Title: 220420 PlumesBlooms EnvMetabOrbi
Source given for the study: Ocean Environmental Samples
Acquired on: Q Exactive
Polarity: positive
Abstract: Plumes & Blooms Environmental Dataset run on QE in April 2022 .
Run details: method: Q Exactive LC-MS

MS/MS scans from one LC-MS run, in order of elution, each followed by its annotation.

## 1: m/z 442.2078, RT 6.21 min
picco 329.1384: 44 <C19H21O5+>; picco 343.1541: 39 <C20H23O5+ (loss of CH9NO4)>; picco 347.1490: 51 <C19H23O6+ (loss of C2H9NO3)>; picco 361.1647: 66 <C20H25O6+ (loss of CH7NO3)>; picco 375.1443: 39 <C20H23O7+ (loss of CH9NO2)>; picco 379.1754: 42 <C20H27O7+ (loss of CH5NO2)>; picco 389.1588: 64 <C21H25O7+ (loss of 2 H2O + NH3)>; picco 389.1975: 45; picco 407.1697: 100 <C21H27O8+ (loss of H2O + NH3)>; picco 425.1802: 42 <C21H29O9+ (loss of NH3)>
What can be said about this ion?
C21H32NO9+; most likely C21H28O9 as [M+NH4]+. No structure assigned. Confidence 0.99.

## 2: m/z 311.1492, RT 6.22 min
picco 187.1119: 23 <C13H15O+>; picco 191.1069: 18 <C12H15O2+>; picco 205.1225: 43 <C13H17O2+>; picco 215.1071: 23 <C14H15O2+ (loss of C2H8O4)>; picco 233.1175: 83 <C14H17O3+ (loss of C2H6O3)>; picco 247.1330: 16 <C15H19O3+ (loss of CH2O2 + H2O)>; picco 261.1125: 15 <C15H17O4+ (loss of CH6O2)>; picco 265.1437: 100 <C15H21O4+ (loss of CH2O2)>; picco 293.1385: 18 <C16H21O5+ (loss of H2O)>; picco 311.1490: 35 <C16H23O6+ (precursor)>
Identity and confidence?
C16H23O6+; most likely C16H22O6 as [M+H]+. No structure assigned. Confidence 0.98.

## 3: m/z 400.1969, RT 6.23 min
picco 259.1333: 34 <C16H19O3+>; picco 287.1280: 39 <C17H19O4+>; picco 305.1387: 42 <C17H21O5+ (loss of C2H9NO3)>; picco 319.1542: 57 <C18H23O5+ (loss of CH7NO3)>; picco 337.1648: 46 <C18H25O6+ (loss of CH5NO2)>; picco 347.1484: 52 <C19H23O6+ (loss of 2 H2O + NH3)>; picco 347.1862: 35; picco 351.1443: 35 <C18H23O7+ (loss of CH7NO)>; picco 365.1596: 100 <C19H25O7+ (loss of H2O + NH3)>; picco 383.1706: 41 <C19H27O8+ (loss of NH3)>
Annotation?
C19H30NO8+; most likely C19H26O8 as [M+NH4]+. No structure assigned. Confidence 0.97.

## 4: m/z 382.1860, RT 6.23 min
picco 287.1286: 29 <C17H19O4+ (loss of C2H9NO3)>; picco 301.1441: 52 <C18H21O4+ (loss of CH7NO3)>; picco 301.1803: 29; picco 319.1547: 56 <C18H23O5+ (loss of CH5NO2)>; picco 329.1389: 57 <C19H21O5+ (loss of 2 H2O + NH3)>; picco 329.1756: 39; picco 347.1495: 100 <C19H23O6+ (loss of H2O + NH3)>; picco 347.1866: 69; picco 365.1601: 96 <C19H25O7+ (loss of NH3)>; picco 365.1981: 30
What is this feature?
C19H28NO7+; most likely C19H24O7 as [M+NH4]+. No structure assigned. Confidence 0.94.

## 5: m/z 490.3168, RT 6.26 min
picco 81.0701: 3; picco 91.0544: 2; picco 93.0700: 6 <C7H9+>; picco 95.0493: 2; picco 109.0651: 3; picco 110.0966: 84 <C7H12N+>; picco 416.3167: 10 <C26H42NO3+ (loss of C2H2O3)>; picco 454.2966: 3; picco 472.3065: 40 <C28H42NO5+ (loss of H2O)>; picco 490.3172: 100 <C28H44NO6+ (precursor)>
What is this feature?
Ion formula C28H44NO6+; adduct and structure open. Confidence 1.00.

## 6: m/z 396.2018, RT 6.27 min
picco 269.1539: 27 <C18H21O2+>; picco 287.1646: 15 <C18H23O3+>; picco 297.1490: 26 <C19H21O3+ (loss of CH9NO4)>; picco 301.1439: 17 <C18H21O4+ (loss of C2H9NO3)>; picco 315.1595: 44 <C19H23O4+ (loss of CH7NO3)>; picco 333.1704: 34 <C19H25O5+ (loss of CH5NO2)>; picco 343.1545: 35 <C20H23O5+ (loss of 2 H2O + NH3)>; picco 361.1275: 13; picco 361.1652: 100 <C20H25O6+ (loss of H2O + NH3)>; picco 379.1760: 55 <C20H27O7+ (loss of NH3)>
Best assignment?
C20H30NO7+; most likely C20H26O7 as [M+NH4]+. No structure assigned. Confidence 0.99.

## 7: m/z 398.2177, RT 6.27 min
picco 124.1122: 70; picco 131.0705: 98 <C6H11O3+>; picco 135.0806: 89 <C9H11O+>; picco 276.1960: 50 <C17H26NO2+>; picco 299.1643: 55 <C19H23O3+ (loss of CH9NO4)>; picco 317.1750: 56 <C19H25O4+ (loss of CH7NO3)>; picco 345.1700: 93 <C20H25O5+ (loss of 2 H2O + NH3)>; picco 363.1430: 67; picco 363.1809: 100 <C20H27O6+ (loss of H2O + NH3)>; picco 381.1540: 50
Which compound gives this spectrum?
Ion formula C20H32NO7+; adduct and structure open. Confidence 1.00.

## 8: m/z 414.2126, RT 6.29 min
picco 259.1904: 33 <C14H27O4+>; picco 301.1437: 40 <C18H21O4+>; picco 315.1589: 40 <C19H23O4+ (loss of CH9NO4)>; picco 319.1541: 43 <C18H23O5+ (loss of C2H9NO3)>; picco 333.1700: 54 <C19H25O5+ (loss of CH7NO3)>; picco 351.1812: 36 <C19H27O6+ (loss of CH5NO2)>; picco 361.1646: 65 <C20H25O6+ (loss of 2 H2O + NH3)>; picco 379.1367: 34; picco 379.1753: 100 <C20H27O7+ (loss of H2O + NH3)>; picco 397.1908: 40
Best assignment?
C20H32NO8+; most likely C20H28O8 as [M+NH4]+. No structure assigned. Confidence 0.95.

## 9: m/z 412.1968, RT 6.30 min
picco 110.0965: 23; picco 131.0704: 11 <C6H11O3+>; picco 137.0962: 10 <C9H13O+>; picco 189.0911: 9 <C12H13O2+>; picco 258.1855: 100 <C17H24NO+>; picco 270.1854: 41 <C18H24NO+>; picco 288.1960: 11 <C18H26NO2+>; picco 377.1593: 9 <C20H25O7+ (loss of H2O + NH3)>; picco 394.2746: 24; picco 395.1699: 5 <C20H27O8+ (loss of NH3)>
Annotation?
Ion formula C20H30NO8+; adduct and structure open. Confidence 0.97.

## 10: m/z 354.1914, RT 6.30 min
picco 231.1386: 20 <C15H19O2+>; picco 245.1538: 24 <C16H21O2+>; picco 273.1487: 52 <C17H21O3+ (loss of CH7NO3)>; picco 291.1230: 20 <C16H19O5+ (loss of C2H9NO)>; picco 291.1591: 53 <C17H23O4+ (loss of CH5NO2)>; picco 301.1436: 38 <C18H21O4+ (loss of 2 H2O + NH3)>; picco 319.1542: 100 <C18H23O5+ (loss of H2O + NH3)>; picco 323.7372: 21; picco 337.1279: 20; picco 337.1647: 83 <C18H25O6+ (loss of NH3)>
Identity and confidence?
C18H28NO6+; most likely C18H24O6 as [M+NH4]+. No structure assigned. Confidence 0.96.

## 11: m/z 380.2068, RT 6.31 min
picco 205.1226: 16 <C13H17O2+>; picco 285.1488: 16 <C18H21O3+ (loss of C2H9NO3)>; picco 299.1643: 28 <C19H23O3+ (loss of CH7NO3)>; picco 317.1385: 16 <C18H21O5+ (loss of C2H9NO)>; picco 317.1753: 20 <C19H25O4+ (loss of CH5NO2)>; picco 327.1591: 45 <C20H23O4+ (loss of 2 H2O + NH3)>; picco 345.1328: 23; picco 345.1702: 100 <C20H25O5+ (loss of H2O + NH3)>; picco 363.1431: 29; picco 363.1812: 57 <C20H27O6+ (loss of NH3)>
Identity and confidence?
C20H30NO6+; most likely C20H26O6 as [M+NH4]+. No structure assigned. Confidence 0.97.

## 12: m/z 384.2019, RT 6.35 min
picco 129.0911: 47 <C7H13O2+>; picco 285.1488: 30 <C18H21O3+ (loss of CH9NO4)>; picco 289.1438: 30 <C17H21O4+ (loss of C2H9NO3)>; picco 303.1593: 54 <C18H23O4+ (loss of CH7NO3)>; picco 321.1700: 39 <C18H25O5+ (loss of CH5NO2)>; picco 331.1541: 54 <C19H23O5+ (loss of 2 H2O + NH3)>; picco 335.1497: 25 <C18H23O6+ (loss of CH7NO)>; picco 349.1651: 100 <C19H25O6+ (loss of H2O + NH3)>; picco 366.2797: 69; picco 367.1755: 57 <C19H27O7+ (loss of NH3)>
Identity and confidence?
C19H30NO7+; most likely C19H26O7 as [M+NH4]+. No structure assigned. Confidence 0.95.

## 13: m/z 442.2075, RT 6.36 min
picco 329.1387: 40 <C19H21O5+>; picco 347.1489: 42 <C19H23O6+ (loss of C2H9NO3)>; picco 361.1647: 56 <C20H25O6+ (loss of CH7NO3)>; picco 375.1433: 46 <C20H23O7+ (loss of CH9NO2)>; picco 379.1758: 46 <C20H27O7+ (loss of CH5NO2)>; picco 389.1585: 54; picco 389.1971: 55; picco 393.1541: 48 <C20H25O8+ (loss of CH7NO)>; picco 407.1697: 100 <C21H27O8+ (loss of H2O + NH3)>; picco 425.1797: 51
What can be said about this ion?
Ion formula C21H32NO9+; adduct and structure open. Confidence 1.00.

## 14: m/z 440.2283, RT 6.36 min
picco 341.1752: 37 <C21H25O4+ (loss of CH9NO4)>; picco 359.1484: 38 <C20H23O6+ (loss of C2H11NO2)>; picco 359.1862: 55 <C21H27O5+ (loss of CH7NO3)>; picco 377.1592: 40 <C20H25O7+ (loss of C2H9NO)>; picco 387.1809: 82 <C22H27O6+ (loss of 2 H2O + NH3)>; picco 405.1525: 61; picco 405.1922: 100 <C22H29O7+ (loss of H2O + NH3)>; picco 408.2308: 77; picco 423.1541: 42; picco 423.2035: 40
Best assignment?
C22H34NO8+; most likely C22H30O8 as [M+NH4]+. No structure assigned. Confidence 0.95.

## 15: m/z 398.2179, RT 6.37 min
picco 131.0705: 60 <C6H11O3+>; picco 285.1489: 36 <C18H21O3+>; picco 287.1282: 67 <C17H19O4+>; picco 299.1648: 38 <C19H23O3+ (loss of CH9NO4)>; picco 317.1756: 54 <C19H25O4+ (loss of CH7NO3)>; picco 321.1704: 44 <C18H25O5+ (loss of C2H7NO2)>; picco 345.1707: 100 <C20H25O5+ (loss of 2 H2O + NH3)>; picco 363.1436: 67; picco 363.1817: 88 <C20H27O6+ (loss of H2O + NH3)>; picco 381.1544: 43
Best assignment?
C20H32NO7+; most likely C20H28O7 as [M+NH4]+. No structure assigned. Confidence 0.97.

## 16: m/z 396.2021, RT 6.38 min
picco 255.1382: 23 <C17H19O2+>; picco 283.1333: 21 <C18H19O3+>; picco 297.1490: 24 <C19H21O3+ (loss of CH9NO4)>; picco 301.1440: 28 <C18H21O4+ (loss of C2H9NO3)>; picco 315.1592: 52 <C19H23O4+ (loss of CH7NO3)>; picco 333.1702: 42 <C19H25O5+ (loss of CH5NO2)>; picco 343.1545: 56 <C20H23O5+ (loss of 2 H2O + NH3)>; picco 361.1271: 23; picco 361.1650: 100 <C20H25O6+ (loss of H2O + NH3)>; picco 379.1756: 75 <C20H27O7+ (loss of NH3)>
What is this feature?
C20H30NO7+; most likely C20H26O7 as [M+NH4]+. No structure assigned. Confidence 0.99.

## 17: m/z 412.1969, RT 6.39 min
picco 131.0705: 65 <C6H11O3+>; picco 188.9096: 88; picco 190.9066: 41; picco 258.1855: 62 <C17H24NO+>; picco 331.1545: 49 <C19H23O5+ (loss of CH7NO3)>; picco 349.1654: 44 <C19H25O6+ (loss of CH5NO2)>; picco 359.1489: 48 <C20H23O6+ (loss of 2 H2O + NH3)>; picco 377.1600: 100 <C20H25O7+ (loss of H2O + NH3)>; picco 394.2742: 55; picco 395.1686: 53
Annotation?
Ion formula C20H30NO8+; adduct and structure open. Confidence 0.99.

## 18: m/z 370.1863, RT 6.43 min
picco 275.1278: 36 <C16H19O4+ (loss of C2H9NO3)>; picco 289.1437: 46 <C17H21O4+ (loss of CH7NO3)>; picco 293.1389: 25 <C16H21O5+ (loss of C2H7NO2)>; picco 307.1546: 52 <C17H23O5+ (loss of CH5NO2)>; picco 317.1382: 42 <C18H21O5+ (loss of 2 H2O + NH3)>; picco 317.1750: 33; picco 321.1337: 26 <C17H21O6+ (loss of CH7NO)>; picco 335.1489: 100 <C18H23O6+ (loss of H2O + NH3)>; picco 335.1858: 41; picco 353.1596: 68 <C18H25O7+ (loss of NH3)>
What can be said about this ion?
C18H28NO7+; most likely C18H24O7 as [M+NH4]+. No structure assigned. Confidence 0.98.

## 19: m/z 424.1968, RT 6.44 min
picco 315.1595: 30 <C19H23O4+>; picco 329.1385: 35 <C19H21O5+ (loss of C2H9NO3)>; picco 343.1542: 55 <C20H23O5+ (loss of CH7NO3)>; picco 343.1916: 33; picco 361.1646: 52 <C20H25O6+ (loss of CH5NO2)>; picco 371.1483: 43 <C21H23O6+ (loss of 2 H2O + NH3)>; picco 371.1863: 46; picco 389.1589: 100 <C21H25O7+ (loss of H2O + NH3)>; picco 389.1978: 67; picco 407.1700: 79 <C21H27O8+ (loss of NH3)>
What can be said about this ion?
C21H30NO8+; most likely C21H26O8 as [M+NH4]+. No structure assigned. Confidence 0.94.

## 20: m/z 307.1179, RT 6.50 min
picco 161.0597: 1; picco 189.0546: 2; picco 217.0498: 100 <C12H9O4+ (loss of C4H10O2)>; picco 289.1073: 34 <C16H17O5+ (loss of H2O)>; picco 307.1179: 14 <C16H19O6+ (precursor)>
Best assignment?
C16H19O6+; most likely C16H18O6 as [M+H]+. No structure assigned. Confidence 0.94.
